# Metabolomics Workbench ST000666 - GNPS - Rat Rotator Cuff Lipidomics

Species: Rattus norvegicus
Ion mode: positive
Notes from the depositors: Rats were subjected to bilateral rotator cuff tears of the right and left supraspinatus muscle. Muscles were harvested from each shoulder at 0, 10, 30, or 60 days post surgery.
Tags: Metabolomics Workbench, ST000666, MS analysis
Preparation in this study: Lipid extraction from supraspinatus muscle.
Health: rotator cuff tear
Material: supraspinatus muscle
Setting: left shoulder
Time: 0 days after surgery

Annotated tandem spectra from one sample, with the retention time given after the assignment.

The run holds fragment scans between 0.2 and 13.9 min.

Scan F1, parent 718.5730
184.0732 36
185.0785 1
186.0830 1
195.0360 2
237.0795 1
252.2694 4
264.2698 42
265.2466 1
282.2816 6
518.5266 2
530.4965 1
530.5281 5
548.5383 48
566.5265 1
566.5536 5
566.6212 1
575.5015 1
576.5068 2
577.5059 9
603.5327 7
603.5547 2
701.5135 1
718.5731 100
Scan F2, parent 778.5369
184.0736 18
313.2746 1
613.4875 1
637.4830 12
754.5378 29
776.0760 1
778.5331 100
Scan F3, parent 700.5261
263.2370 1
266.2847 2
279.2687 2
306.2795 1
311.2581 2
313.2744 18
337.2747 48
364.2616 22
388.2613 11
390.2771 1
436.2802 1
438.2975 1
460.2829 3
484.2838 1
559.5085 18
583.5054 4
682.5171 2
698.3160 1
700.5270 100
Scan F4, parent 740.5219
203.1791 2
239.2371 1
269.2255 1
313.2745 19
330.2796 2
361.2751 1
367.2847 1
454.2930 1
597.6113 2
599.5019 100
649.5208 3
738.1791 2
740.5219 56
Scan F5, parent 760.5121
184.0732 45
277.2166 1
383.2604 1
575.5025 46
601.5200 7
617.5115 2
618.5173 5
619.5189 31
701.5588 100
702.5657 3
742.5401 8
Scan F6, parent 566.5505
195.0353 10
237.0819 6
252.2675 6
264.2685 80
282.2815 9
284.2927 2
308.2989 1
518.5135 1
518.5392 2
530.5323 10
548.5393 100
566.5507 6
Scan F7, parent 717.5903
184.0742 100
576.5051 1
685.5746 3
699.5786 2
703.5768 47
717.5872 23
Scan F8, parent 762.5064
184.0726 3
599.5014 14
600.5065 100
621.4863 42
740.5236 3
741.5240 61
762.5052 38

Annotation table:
F1 (718.5730): Level 3: PC O-32:1 | C40H80NO7P | [M+H]+. Observed at 6.5 min.
Fragment ions: 252.2694 C17H34N+ | 264.2698 C18H34N+ | 530.5281 C36H68NO+ | 548.5383 C36H70NO2+ | 566.5536 C36H72NO3+ | 603.5327 C39H71O4+ | 718.5731 C40H81NO7P+ precursor
F2 (778.5369): [M+H]+ of PC 36:6, C44H76NO8P (rule-based lipid annotation). Observed at 5.3 min.
F3 (700.5261): Ion formula C39H75NO7P+; adduct and structure open. Class: Glycerophospholipids. Observed at 6.7 min.
Fragment ions: 279.2687 C19H35O+ | 313.2744 C19H37O3+ | 337.2747 C21H37O3+ | 388.2613 C20H39NO4P+ | 460.2829 C23H43NO6P+ | 559.5085 C37H67O3+ | 682.5171 C39H73NO6P+ | 700.5270 C39H75NO7P+ precursor
F4 (740.5219): phosphatidylethanolamine; PE 36:4; C41H74NO8P; [M+H]+. Only the total of carbons and double bonds is known. Observed at 6.4 min.
Fragment ions: 313.2745 C19H37O3+ | 599.5019 C39H67O4+ | 740.5219 C41H75NO8P+ precursor
F5 (760.5121): PS 34:2, C40H74NO10P, [M+H]+; phosphatidylserine by its class-specific fragments. Observed at 5.3 min.
Fragment ions: 575.5025 C37H67O4+ | 601.5200 C39H69O4+ | 619.5189 C39H72O3P+
F6 (566.5505): Level 3: Cer 18:1;O2/18:0 | C36H71NO3 | [M+H]+. Observed at 6.5 min.
Fragment ions: 252.2675 C17H34N+ | 264.2685 C18H34N+ | 530.5323 C36H68NO+ | 548.5393 C36H70NO2+ | 566.5507 C36H72NO3+ precursor
F7 (717.5903): [M+H]+ of SM 35:1;O2, C40H81N2O6P (rule-based lipid annotation). Observed at 5.8 min.
Fragment ions: 703.5768 C39H80N2O6P+ | 717.5872 C40H82N2O6P+ precursor
F8 (762.5064): Level 3: PE 38:7 | C43H72NO8P | [M+H]+. Observed at 6.1 min.
Fragment ions: 599.5014 C39H67O4+ | 762.5052 C43H73NO8P+ precursor
